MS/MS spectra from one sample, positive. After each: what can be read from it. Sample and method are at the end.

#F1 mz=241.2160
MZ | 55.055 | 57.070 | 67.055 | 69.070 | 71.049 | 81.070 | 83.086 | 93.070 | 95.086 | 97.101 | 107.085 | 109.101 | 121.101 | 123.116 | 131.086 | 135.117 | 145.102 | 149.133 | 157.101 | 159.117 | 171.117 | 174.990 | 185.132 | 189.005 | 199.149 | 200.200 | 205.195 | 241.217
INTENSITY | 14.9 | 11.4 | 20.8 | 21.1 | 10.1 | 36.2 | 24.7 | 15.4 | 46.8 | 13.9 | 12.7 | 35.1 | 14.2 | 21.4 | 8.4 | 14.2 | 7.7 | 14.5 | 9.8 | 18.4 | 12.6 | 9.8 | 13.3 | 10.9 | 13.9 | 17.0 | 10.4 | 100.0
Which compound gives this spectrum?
Main product ions: 109.101 C8H13+, 95.086 C7H11+, 81.070 C6H9+. Composition C15H29O2+; not identified further. RT 438 s.

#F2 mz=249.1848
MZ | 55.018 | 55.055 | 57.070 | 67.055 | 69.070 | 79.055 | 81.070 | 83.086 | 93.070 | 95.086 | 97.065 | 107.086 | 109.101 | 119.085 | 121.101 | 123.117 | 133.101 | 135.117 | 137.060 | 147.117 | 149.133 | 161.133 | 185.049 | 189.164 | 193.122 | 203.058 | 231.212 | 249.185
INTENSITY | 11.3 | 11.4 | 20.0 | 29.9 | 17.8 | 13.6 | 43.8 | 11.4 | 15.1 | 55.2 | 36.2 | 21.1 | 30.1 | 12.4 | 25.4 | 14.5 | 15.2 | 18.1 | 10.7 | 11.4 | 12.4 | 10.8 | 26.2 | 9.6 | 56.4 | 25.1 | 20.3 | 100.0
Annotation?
Composition C16H25O2+; not identified further. RT 438 s.

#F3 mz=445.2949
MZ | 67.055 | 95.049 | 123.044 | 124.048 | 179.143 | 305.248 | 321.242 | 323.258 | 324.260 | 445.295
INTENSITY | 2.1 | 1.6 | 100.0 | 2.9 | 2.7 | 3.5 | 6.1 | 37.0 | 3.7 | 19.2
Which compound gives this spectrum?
Assigned ions: 323.258 C20H35O3+, 321.242 C20H33O3+, 123.044 C7H7O2+. Level 4: C27H40O5 | [M+H]+. RT 456 s.

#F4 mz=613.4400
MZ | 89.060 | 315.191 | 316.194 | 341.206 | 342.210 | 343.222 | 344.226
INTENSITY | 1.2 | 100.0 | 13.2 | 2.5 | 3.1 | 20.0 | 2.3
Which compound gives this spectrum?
Unassigned. RT 446 s.

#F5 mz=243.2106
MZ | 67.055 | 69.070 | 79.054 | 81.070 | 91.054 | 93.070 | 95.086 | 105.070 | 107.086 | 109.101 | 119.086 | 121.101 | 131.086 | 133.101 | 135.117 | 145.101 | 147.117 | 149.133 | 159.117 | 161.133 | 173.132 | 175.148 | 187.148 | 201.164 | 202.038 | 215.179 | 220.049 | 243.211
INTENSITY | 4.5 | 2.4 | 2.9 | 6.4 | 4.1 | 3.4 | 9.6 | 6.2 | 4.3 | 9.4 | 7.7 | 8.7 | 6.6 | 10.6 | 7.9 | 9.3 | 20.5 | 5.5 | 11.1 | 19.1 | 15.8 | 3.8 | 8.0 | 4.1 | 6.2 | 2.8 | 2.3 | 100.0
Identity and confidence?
Main product ions: 173.132 C13H17+, 161.133 C12H17+, 159.117 C12H15+, 147.117 C11H15+. Composition C18H27+; not identified further. RT 449 s.

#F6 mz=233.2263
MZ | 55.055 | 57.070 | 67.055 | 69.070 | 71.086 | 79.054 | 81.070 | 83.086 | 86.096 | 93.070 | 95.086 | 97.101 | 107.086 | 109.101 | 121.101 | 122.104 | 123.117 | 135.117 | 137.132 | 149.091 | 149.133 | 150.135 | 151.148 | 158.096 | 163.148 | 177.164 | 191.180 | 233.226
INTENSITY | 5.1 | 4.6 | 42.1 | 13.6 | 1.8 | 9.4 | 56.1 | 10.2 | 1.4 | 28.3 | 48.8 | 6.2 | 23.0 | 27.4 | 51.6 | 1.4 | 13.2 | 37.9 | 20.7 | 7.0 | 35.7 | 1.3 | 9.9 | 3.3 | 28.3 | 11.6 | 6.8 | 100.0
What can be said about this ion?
Peaks explained: 121.101 C9H13+, 81.070 C6H9+. Composition C17H29+; not identified further. RT 454 s.

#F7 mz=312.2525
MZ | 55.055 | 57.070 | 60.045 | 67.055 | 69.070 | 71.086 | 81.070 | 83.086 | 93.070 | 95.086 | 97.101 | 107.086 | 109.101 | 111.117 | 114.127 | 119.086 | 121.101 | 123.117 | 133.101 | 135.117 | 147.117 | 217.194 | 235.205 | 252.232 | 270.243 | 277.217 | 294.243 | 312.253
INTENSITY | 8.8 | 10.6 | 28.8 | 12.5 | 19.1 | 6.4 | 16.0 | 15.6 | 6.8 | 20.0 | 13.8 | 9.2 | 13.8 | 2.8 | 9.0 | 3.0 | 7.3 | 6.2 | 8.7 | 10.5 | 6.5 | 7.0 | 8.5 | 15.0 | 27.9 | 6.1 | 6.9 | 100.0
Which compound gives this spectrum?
Peaks explained: 270.243 C16H32NO2+, 60.045 C2H6NO+. Composition C18H34NO3+; not identified further. RT 439 s.

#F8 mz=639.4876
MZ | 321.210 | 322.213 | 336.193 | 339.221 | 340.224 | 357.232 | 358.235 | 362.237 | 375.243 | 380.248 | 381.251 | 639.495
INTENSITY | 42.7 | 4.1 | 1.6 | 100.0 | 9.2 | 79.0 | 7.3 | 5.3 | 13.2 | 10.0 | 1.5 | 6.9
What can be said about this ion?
No annotation. RT 461 s.

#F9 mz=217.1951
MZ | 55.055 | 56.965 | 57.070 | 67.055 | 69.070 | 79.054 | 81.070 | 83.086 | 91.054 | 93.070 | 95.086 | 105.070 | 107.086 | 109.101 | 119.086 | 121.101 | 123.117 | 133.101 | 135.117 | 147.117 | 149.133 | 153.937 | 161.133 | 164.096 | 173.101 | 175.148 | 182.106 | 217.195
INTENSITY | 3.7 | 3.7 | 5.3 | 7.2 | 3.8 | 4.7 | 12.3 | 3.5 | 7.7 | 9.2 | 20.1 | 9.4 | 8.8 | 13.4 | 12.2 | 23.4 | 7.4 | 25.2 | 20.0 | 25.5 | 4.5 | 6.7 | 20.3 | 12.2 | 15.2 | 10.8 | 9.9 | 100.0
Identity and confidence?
Composition C16H25+; not identified further. RT 446 s.

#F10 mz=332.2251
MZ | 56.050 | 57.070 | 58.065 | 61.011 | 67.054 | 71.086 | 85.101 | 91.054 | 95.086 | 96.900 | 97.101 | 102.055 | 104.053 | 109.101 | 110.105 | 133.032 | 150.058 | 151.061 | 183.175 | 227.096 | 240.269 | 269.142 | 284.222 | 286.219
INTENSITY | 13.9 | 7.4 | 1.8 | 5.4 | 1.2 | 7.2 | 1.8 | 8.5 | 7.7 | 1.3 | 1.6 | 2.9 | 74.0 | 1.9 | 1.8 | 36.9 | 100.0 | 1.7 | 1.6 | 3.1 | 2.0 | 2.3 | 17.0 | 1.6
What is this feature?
[M+H]+, C17H33NO3S, CCCCCCCCCCCC(=O)NC(CCSC)C(=O)O, Met-C12:0 [level 2] Chain, branch and double-bond positions are not determined. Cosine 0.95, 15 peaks. RT 437 s.

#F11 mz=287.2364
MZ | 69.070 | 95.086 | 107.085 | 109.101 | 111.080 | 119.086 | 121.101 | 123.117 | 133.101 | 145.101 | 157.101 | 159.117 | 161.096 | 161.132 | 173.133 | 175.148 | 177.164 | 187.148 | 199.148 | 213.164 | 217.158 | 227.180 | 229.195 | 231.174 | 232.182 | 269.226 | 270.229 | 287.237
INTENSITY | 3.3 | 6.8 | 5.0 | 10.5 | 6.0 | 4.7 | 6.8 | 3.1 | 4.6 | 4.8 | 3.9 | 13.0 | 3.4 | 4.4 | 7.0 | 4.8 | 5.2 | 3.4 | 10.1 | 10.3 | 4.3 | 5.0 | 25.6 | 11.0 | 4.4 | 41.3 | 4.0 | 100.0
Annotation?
Main product ions: 269.226 C20H29+, 231.174 C16H23O+, 229.195 C17H25+, 159.117 C12H15+. Composition C20H31O+; not identified further. RT 449 s.

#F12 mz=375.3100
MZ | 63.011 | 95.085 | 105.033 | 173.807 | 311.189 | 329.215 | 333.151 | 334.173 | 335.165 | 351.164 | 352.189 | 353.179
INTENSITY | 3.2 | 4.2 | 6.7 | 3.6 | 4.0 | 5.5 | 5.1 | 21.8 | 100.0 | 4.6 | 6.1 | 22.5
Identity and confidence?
Unassigned. RT 444 s.

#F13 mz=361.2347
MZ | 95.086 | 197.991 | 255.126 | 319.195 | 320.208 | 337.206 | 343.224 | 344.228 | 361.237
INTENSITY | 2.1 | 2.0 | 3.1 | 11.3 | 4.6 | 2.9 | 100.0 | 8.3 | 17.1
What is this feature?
Likely formula C20H34O4 ([M+Na]+, ion C20H34NaO4+). RT 438 s.

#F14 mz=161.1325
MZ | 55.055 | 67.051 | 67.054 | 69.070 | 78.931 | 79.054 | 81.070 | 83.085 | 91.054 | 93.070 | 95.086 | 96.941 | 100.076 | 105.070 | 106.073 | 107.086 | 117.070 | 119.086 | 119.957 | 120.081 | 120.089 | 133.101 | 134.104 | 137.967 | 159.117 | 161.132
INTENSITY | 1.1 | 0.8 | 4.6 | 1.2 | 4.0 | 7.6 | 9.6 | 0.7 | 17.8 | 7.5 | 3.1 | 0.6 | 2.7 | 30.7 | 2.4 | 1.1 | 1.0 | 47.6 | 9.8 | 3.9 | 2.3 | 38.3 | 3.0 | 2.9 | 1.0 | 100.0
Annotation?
Composition C12H17+; not identified further. RT 436 s.

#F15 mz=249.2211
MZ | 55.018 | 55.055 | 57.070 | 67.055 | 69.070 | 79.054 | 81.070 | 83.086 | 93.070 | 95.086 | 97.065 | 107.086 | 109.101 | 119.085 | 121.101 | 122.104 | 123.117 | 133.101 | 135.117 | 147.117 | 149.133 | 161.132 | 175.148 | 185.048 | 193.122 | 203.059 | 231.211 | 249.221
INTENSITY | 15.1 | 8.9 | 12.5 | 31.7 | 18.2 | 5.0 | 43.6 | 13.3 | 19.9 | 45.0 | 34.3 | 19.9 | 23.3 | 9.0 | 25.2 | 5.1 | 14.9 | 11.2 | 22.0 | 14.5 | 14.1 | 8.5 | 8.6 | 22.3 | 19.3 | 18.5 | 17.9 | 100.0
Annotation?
Composition C17H29O+; not identified further. RT 439 s.

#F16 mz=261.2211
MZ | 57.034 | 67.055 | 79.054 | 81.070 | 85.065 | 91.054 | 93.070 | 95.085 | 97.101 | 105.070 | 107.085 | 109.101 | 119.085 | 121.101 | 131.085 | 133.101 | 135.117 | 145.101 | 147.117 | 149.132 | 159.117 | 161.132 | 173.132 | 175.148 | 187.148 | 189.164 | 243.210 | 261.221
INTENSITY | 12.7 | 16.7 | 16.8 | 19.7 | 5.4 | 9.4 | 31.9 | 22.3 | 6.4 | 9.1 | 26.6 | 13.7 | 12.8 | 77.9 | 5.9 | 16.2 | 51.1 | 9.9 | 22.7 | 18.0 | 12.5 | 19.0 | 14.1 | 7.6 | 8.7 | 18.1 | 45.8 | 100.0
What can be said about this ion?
Composition C18H29O+; not identified further. RT 448 s.

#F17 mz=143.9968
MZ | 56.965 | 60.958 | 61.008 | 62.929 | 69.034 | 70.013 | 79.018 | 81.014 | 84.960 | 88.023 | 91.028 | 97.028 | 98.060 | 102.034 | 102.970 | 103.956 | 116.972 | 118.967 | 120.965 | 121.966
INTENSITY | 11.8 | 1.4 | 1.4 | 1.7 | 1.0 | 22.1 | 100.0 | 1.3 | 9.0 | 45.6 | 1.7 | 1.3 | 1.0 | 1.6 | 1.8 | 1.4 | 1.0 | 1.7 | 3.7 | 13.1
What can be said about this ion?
Not annotated. RT 450 s.

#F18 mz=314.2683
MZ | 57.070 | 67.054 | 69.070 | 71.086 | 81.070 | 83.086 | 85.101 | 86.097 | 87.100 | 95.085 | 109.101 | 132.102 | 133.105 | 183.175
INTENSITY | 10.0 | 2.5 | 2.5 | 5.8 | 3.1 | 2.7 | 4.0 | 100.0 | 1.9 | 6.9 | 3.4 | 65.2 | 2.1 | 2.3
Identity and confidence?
Likely formula C18H35NO3 ([M+H]+, ion C18H36NO3+). Class: Carboxylic acids and derivatives. RT 453 s.
Ranked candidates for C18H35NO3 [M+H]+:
- 2-(dodecanoylamino)-4-methylpentanoic acid, CCCCCCCCCCCC(=O)NC(CC(C)C)C(=O)O: 0.30
- something else: 0.70

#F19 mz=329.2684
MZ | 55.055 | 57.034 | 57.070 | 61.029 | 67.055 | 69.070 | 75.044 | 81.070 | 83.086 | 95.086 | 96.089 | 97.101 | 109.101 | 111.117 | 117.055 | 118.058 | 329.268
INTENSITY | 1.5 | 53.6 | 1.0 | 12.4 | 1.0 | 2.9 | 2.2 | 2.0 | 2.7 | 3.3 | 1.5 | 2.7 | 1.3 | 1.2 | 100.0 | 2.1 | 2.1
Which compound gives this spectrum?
Fragments: 117.055 C5H9O3+, 61.029 C2H5O2+, 57.034 C3H5O+. Likely formula C19H36O4 ([M+H]+, ion C19H37O4+). RT 445 s.

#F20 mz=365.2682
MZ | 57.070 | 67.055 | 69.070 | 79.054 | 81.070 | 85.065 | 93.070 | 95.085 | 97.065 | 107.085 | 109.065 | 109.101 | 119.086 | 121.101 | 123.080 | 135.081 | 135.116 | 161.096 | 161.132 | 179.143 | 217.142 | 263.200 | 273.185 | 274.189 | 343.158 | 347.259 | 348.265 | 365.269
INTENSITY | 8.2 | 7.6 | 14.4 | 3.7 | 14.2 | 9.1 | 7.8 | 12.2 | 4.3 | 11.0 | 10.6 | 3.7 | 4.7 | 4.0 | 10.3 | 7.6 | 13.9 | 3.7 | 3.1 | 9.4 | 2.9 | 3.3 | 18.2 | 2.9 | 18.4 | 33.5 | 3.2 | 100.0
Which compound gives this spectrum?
Composition C22H37O4+; not identified further. RT 442 s.

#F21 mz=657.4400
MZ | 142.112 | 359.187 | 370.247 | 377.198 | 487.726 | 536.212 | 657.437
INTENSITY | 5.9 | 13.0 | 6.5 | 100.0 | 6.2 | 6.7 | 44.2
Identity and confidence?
Unknown. RT 443 s.

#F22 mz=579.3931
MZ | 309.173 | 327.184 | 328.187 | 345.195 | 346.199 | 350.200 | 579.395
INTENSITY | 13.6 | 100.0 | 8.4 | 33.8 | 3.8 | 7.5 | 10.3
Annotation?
Not annotated. RT 437 s.

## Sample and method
Source: Escherichia coli
Mass spectrometer: Q Exactive
Preparation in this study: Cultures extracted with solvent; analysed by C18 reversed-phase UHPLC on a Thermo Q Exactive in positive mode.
Method: C18 RP-UHPLC positive, Q Exactive
Project: cheese cultures - Jan 2018
Accession: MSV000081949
